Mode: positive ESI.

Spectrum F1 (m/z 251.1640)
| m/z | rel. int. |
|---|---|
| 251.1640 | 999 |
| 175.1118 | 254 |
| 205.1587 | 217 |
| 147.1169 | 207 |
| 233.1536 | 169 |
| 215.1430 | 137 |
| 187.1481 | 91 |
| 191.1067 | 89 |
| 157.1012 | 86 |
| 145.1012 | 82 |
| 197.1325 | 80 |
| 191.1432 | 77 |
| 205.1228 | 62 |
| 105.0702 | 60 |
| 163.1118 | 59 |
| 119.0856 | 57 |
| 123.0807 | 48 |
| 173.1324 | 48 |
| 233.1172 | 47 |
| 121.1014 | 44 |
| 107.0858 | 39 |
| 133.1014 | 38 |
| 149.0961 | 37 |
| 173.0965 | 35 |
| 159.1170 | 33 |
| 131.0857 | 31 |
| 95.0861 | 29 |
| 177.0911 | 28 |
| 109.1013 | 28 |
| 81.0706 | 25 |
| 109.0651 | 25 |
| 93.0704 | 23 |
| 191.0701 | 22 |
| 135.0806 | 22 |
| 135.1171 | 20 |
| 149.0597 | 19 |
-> Level 3: related to the [M+H]+ ion of parthenolide, C=C1C(=O)OC2C1CCC(C)=CCCC1(C)OC21, with +H2 (+2.0157 Da). Likely C15H22O3, observed as [M+H]+. Most simply two more hydrogens (a reduced form), position undetermined. Treat the relationship as a lead only. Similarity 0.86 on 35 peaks. It comes off at 8.3 min.
Assigned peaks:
  81.0706 C6H9+ (C9H14O3 lost)
  93.0704 C7H9+ (C8H14O3 lost)
  95.0861 C7H11+ (C8H12O3 lost)
  105.0702 C8H9+ (C7H14O3 lost)
  107.0858 C8H11+ (C7H12O3 lost)
  109.0651 C7H9O+ (C8H14O2 lost)
  109.1013 C8H13+ (C7H10O3 lost)
  119.0856 C9H11+ (C6H12O3 lost)
  121.1014 C9H13+ (C6H10O3 lost)
  123.0807 C8H11O+ (C7H12O2 lost)
  131.0857 C10H11+ (C5H12O3 lost)
  133.1014 C10H13+ (C5H10O3 lost)
  135.0806 C9H11O+ (C6H12O2 lost)
  135.1171 C10H15+ (C5H8O3 lost)
  147.1169 C11H15+ (C4H8O3 lost)
  149.0961 C10H13O+ (C5H10O2 lost)
  157.1012 C12H13+ (C3H10O3 lost)
  159.1170 C12H15+ (C3H8O3 lost)
  163.1118 C11H15O+ (C4H8O2 lost)
  173.0965 C12H13O+ (C3H10O2 lost)
  173.1324 C13H17+ (C2H6O3 lost)
  175.1118 C12H15O+ (C3H8O2 lost)
  177.0911 C11H13O2+ (C4H10O lost)
  187.1481 C14H19+ (CH2O2 + H2O lost)
  191.1067 C12H15O2+ (C3H8O lost)
  191.1432 C13H19O+ (C2H4O2 lost)
  197.1325 C15H17+ (3 H2O lost)
  205.1228 C13H17O2+ (C2H6O lost)
  205.1587 C14H21O+ (CH2O2 lost)
  215.1430 C15H19O+ (2 H2O lost)
  233.1536 C15H21O2+ (H2O lost)
  251.1640 precursor

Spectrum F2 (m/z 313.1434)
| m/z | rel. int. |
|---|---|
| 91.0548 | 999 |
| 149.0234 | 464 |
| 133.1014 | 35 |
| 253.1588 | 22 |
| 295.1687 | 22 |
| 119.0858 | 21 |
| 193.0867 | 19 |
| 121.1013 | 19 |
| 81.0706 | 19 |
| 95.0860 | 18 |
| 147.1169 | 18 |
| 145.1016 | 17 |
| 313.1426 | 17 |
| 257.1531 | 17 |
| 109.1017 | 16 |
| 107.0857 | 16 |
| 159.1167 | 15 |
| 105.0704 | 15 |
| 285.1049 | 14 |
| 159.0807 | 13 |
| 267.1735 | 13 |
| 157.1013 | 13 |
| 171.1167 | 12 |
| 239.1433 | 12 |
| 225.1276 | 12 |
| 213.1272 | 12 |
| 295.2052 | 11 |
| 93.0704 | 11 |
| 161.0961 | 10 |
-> Benzyl butyl phthalate, CCCCOC(=O)c1ccccc1C(=O)OCc1ccccc1 or a close isomer (C19H20O4, [M+H]+). Class: Benzene and substituted derivatives. It comes off at 10.5 min.
Candidates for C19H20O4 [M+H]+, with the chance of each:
  Benzyl butyl phthalate, CCCCOC(=O)c1ccccc1C(=O)OCc1ccccc1 0.92
  other 0.08
Assigned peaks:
  91.0548 C7H7+
  149.0234 C8H5O3+ (C11H16O lost)
  313.1426 precursor

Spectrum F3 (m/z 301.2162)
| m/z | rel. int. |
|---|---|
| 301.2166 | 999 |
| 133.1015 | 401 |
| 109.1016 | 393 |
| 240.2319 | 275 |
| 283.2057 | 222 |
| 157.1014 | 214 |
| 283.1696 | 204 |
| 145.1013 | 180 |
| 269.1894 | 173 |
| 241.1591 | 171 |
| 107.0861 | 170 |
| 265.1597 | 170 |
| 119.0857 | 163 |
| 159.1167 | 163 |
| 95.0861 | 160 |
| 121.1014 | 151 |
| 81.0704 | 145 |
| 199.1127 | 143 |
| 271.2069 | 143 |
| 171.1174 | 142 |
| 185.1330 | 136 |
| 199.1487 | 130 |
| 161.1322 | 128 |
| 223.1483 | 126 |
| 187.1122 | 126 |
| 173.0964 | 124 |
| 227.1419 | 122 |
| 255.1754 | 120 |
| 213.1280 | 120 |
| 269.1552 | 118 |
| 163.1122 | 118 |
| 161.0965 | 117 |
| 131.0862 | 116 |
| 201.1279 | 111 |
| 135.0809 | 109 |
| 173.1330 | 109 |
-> The ion is C20H29O2+. It comes off at 10.5 min.
Assigned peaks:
  81.0704 C6H9+
  95.0861 C7H11+
  107.0861 C8H11+ (C12H18O2 lost)
  109.1016 C8H13+ (C12H16O2 lost)
  119.0857 C9H11+ (C11H18O2 lost)
  121.1014 C9H13+ (C11H16O2 lost)
  131.0862 C10H11+ (C10H18O2 lost)
  133.1015 C10H13+ (C10H16O2 lost)
  135.0809 C9H11O+ (C11H18O lost)
  157.1014 C12H13+ (C8H16O2 lost)
  159.1167 C12H15+ (C8H14O2 lost)
  161.0965 C11H13O+ (C9H16O lost)
  161.1322 C12H17+ (C8H12O2 lost)
  163.1122 C11H15O+ (C9H14O lost)
  171.1174 C13H15+ (C7H14O2 lost)
  173.0964 C12H13O+ (C8H16O lost)
  173.1330 C13H17+ (C7H12O2 lost)
  185.1330 C14H17+ (C6H12O2 lost)
  187.1122 C13H15O+ (C7H14O lost)
  199.1127 C14H15O+ (C6H14O lost)
  199.1487 C15H19+ (C5H10O2 lost)
  201.1279 C14H17O+ (C6H12O lost)
  213.1280 C15H17O+ (C5H12O lost)
  223.1483 C17H19+ (C3H10O2 lost)
  241.1591 C17H21O+ (C3H8O lost)
  255.1754 C18H23O+ (C2H6O lost)
  271.2069 C19H27O+ (CH2O lost)
  283.2057 C20H27O+ (H2O lost)
  301.2166 precursor

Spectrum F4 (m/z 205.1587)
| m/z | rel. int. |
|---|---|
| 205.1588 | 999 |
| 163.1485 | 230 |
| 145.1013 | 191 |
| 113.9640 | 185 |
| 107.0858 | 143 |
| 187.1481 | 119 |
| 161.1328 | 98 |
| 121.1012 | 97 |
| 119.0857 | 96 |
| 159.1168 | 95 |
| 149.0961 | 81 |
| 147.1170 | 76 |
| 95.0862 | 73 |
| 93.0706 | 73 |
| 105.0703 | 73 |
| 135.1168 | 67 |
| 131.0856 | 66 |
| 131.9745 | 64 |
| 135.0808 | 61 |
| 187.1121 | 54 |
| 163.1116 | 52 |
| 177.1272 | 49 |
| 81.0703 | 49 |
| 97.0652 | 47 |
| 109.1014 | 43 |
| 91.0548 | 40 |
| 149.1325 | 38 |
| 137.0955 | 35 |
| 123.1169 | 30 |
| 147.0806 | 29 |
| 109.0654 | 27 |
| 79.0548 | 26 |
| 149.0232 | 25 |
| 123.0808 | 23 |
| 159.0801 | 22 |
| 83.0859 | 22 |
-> The ion is C14H21O+. It comes off at 10.4 min.
Assigned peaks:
  79.0548 C6H7+ (C8H14O lost)
  81.0703 C6H9+ (C8H12O lost)
  83.0859 C6H11+ (C8H10O lost)
  91.0548 C7H7+ (C7H14O lost)
  93.0706 C7H9+ (C7H12O lost)
  95.0862 C7H11+ (C7H10O lost)
  97.0652 C6H9O+ (C8H12 lost)
  105.0703 C8H9+ (C6H12O lost)
  107.0858 C8H11+ (C6H10O lost)
  109.0654 C7H9O+ (C7H12 lost)
  109.1014 C8H13+ (C6H8O lost)
  119.0857 C9H11+ (C5H10O lost)
  121.1012 C9H13+ (C5H8O lost)
  123.0808 C8H11O+ (C6H10 lost)
  123.1169 C9H15+ (C5H6O lost)
  131.0856 C10H11+ (C4H10O lost)
  135.0808 C9H11O+ (C5H10 lost)
  135.1168 C10H15+ (C4H6O lost)
  147.0806 C10H11O+ (C4H10 lost)
  147.1170 C11H15+ (C3H6O lost)
  149.0961 C10H13O+ (C4H8 lost)
  149.1325 C11H17+ (C3H4O lost)
  159.1168 C12H15+ (C2H6O lost)
  161.1328 C12H17+ (C2H4O lost)
  163.1116 C11H15O+ (C3H6 lost)
  163.1485 C12H19+ (C2H2O lost)
  177.1272 C12H17O+ (C2H4 lost)
  187.1481 C14H19+ (H2O lost)
  205.1588 precursor

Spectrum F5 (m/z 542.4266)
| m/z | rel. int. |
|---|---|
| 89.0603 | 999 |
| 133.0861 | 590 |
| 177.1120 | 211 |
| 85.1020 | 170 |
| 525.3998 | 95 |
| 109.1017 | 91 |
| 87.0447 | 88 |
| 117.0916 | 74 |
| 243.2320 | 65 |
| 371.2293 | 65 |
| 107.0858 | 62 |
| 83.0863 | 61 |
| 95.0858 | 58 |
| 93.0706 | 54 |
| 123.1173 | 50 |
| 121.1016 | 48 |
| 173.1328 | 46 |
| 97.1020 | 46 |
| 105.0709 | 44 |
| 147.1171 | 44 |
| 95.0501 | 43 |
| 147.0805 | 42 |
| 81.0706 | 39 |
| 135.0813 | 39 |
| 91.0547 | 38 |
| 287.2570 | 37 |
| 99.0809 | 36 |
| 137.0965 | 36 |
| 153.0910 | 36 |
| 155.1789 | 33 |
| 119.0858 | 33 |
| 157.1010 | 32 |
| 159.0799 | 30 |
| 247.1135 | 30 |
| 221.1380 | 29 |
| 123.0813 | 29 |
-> C27H60NO9+; most likely C27H56O9 as [M+NH4]+. No structure assigned. It comes off at 10.6 min.
Candidates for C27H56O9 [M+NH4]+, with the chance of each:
  CCCCCCCCCCCOCCOCCOCCOCCOCCOCCOCCOCCO 0.52
  other 0.48
Assigned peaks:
  83.0863 C6H11+
  85.1020 C6H13+
  87.0447 C4H7O2+
  89.0603 C4H9O2+
  93.0706 C7H9+
  95.0501 C6H7O+
  95.0858 C7H11+
  97.1020 C7H13+
  105.0709 C8H9+
  107.0858 C8H11+
  109.1017 C8H13+
  117.0916 C6H13O2+
  121.1016 C9H13+
  123.1173 C9H15+
  133.0861 C6H13O3+
  147.0805 C10H11O+
  147.1171 C11H15+
  173.1328 C13H17+
  177.1120 C8H17O4+
  243.2320 C15H31O2+
  371.2293 C16H35O9+ (C11H25N lost)
  525.3998 C27H57O9+ (NH3 lost)

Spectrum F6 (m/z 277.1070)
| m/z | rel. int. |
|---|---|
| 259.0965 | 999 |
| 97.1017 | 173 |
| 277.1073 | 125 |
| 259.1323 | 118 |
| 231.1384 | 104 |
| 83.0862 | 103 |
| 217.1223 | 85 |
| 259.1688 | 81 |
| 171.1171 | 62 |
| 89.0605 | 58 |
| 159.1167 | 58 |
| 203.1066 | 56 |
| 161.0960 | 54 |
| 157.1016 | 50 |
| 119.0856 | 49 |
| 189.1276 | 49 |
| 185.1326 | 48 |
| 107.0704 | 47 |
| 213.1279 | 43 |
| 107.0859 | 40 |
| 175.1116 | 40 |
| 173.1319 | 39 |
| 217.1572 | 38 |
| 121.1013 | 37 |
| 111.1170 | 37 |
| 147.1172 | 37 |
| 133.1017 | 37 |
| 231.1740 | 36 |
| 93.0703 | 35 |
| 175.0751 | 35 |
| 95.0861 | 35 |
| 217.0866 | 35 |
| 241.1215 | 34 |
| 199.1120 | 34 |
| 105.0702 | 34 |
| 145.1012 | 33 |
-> C15H17O5+; most likely C15H16O5 as [M+H]+. No structure assigned. It comes off at 8.5 min.
Assigned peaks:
  83.0862 C6H11+ (C9H6O5 lost)
  89.0605 C4H9O2+ (C11H8O3 lost)
  97.1017 C7H13+ (C8H4O5 lost)
  107.0704 C4H11O3+ (C11H6O2 lost)
  119.0856 C9H11+ (C6H6O5 lost)
  157.1016 C12H13+ (C3H4O5 lost)
  159.1167 C12H15+ (C3H2O5 lost)
  161.0960 C11H13O+ (C4H4O4 lost)
  171.1171 C13H15+ (C2H2O5 lost)
  189.1276 C13H17O+ (C2O4 lost)
  203.1066 C13H15O2+ (C2H2O3 lost)
  259.0965 C15H15O4+ (H2O lost)
  277.1073 precursor

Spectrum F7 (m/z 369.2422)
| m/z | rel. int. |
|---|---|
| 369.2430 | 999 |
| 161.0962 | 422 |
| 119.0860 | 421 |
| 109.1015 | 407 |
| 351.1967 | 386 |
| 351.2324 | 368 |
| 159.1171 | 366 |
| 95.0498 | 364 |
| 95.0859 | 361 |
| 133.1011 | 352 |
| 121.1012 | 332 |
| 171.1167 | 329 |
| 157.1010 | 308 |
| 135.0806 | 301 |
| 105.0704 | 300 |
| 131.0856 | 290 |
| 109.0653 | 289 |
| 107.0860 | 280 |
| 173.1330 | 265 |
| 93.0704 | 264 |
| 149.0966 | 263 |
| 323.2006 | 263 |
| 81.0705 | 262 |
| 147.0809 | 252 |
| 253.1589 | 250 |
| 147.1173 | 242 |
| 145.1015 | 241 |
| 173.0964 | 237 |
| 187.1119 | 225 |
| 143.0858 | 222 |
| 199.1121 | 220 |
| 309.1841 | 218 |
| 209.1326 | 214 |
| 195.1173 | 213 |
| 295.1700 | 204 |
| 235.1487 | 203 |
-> The ion is C24H33O3+. It comes off at 10.3 min.
Assigned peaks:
  81.0705 C6H9+
  93.0704 C7H9+
  95.0498 C6H7O+
  95.0859 C7H11+
  105.0704 C8H9+
  107.0860 C8H11+
  109.0653 C7H9O+
  109.1015 C8H13+
  119.0860 C9H11+
  121.1012 C9H13+
  131.0856 C10H11+
  133.1011 C10H13+
  135.0806 C9H11O+
  143.0858 C11H11+
  147.0809 C10H11O+
  147.1173 C11H15+
  149.0966 C10H13O+
  157.1010 C12H13+
  159.1171 C12H15+
  161.0962 C11H13O+
  171.1167 C13H15+ (C11H18O3 lost)
  173.0964 C12H13O+ (C12H20O2 lost)
  173.1330 C13H17+ (C11H16O3 lost)
  187.1119 C13H15O+ (C11H18O2 lost)
  195.1173 C15H15+ (C9H18O3 lost)
  199.1121 C14H15O+ (C10H18O2 lost)
  209.1326 C16H17+ (C8H16O3 lost)
  235.1487 C18H19+ (C6H14O3 lost)
  253.1589 C18H21O+ (C6H12O2 lost)
  295.1700 C20H23O2+ (C4H10O lost)
  351.2324 C24H31O2+ (H2O lost)
  369.2430 precursor

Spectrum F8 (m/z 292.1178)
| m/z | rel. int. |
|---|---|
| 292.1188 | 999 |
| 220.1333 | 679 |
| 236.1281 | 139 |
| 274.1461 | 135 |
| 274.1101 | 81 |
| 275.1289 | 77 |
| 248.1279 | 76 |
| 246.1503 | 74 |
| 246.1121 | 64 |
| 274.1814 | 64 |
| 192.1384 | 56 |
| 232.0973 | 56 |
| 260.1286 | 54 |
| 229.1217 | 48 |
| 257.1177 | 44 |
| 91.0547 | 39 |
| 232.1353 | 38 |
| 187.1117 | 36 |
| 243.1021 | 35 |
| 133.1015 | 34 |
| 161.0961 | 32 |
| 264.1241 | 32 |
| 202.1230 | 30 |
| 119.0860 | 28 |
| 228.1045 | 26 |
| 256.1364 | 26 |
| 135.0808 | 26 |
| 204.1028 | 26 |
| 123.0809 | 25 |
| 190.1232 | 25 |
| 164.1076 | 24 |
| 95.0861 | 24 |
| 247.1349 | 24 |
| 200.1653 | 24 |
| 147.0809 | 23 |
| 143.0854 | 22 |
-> The ion is C15H18NO5+. It comes off at 6.2 min.
Assigned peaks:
  91.0547 C7H7+
  119.0860 C9H11+ (C6H7NO5 lost)
  133.1015 C10H13+ (C5H5NO5 lost)
  161.0961 C11H13O+ (C4H5NO4 lost)
  187.1117 C13H15O+ (C2H3NO4 lost)
  192.1384 C12H18NO+ (C3O4 lost)
  202.1230 C13H16NO+ (C2H2O4 lost)
  220.1333 C13H18NO2+ (C2O3 lost)
  232.0973 C13H14NO3+ (C2H4O2 lost)
  236.1281 C13H18NO3+ (C2O2 lost)
  264.1241 C14H18NO4+ (CO lost)
  292.1188 precursor

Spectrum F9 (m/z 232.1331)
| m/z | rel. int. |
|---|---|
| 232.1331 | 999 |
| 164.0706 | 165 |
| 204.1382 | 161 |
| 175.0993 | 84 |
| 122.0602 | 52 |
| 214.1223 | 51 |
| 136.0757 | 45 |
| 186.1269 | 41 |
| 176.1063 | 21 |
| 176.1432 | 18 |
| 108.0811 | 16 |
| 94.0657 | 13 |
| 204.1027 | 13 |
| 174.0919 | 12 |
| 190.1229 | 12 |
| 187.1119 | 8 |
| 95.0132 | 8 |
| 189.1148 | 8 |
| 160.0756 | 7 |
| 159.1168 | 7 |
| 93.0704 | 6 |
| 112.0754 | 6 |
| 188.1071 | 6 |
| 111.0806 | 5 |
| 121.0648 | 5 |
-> The ion is C14H18NO2+. It comes off at 8.0 min.
Assigned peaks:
  94.0657 C6H8N+ (C8H10O2 lost)
  95.0132 C5H3O2+ (C9H15N lost)
  108.0811 C7H10N+ (C7H8O2 lost)
  122.0602 C7H8NO+ (C7H10O lost)
  136.0757 C8H10NO+ (C6H8O lost)
  159.1168 C12H15+ (C2H3NO2 lost)
  160.0756 C10H10NO+ (C4H8O lost)
  164.0706 C9H10NO2+ (C5H8 lost)
  174.0919 C11H12NO+ (C3H6O lost)
  175.0993 C11H13NO+•
  176.1432 C12H18N+ (C2O2 lost)
  187.1119 C13H15O+ (CH3NO lost)
  190.1229 C12H16NO+ (C2H2O lost)
  204.1027 C12H14NO2+ (C2H4 lost)
  204.1382 C13H18NO+ (CO lost)
  232.1331 precursor

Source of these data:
Source given for the study: environmental samples
Mass spectrometer: Q Exactive
Preparation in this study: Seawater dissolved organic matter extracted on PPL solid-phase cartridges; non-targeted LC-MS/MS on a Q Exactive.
Extract: PPL solid-phase extraction
Setting: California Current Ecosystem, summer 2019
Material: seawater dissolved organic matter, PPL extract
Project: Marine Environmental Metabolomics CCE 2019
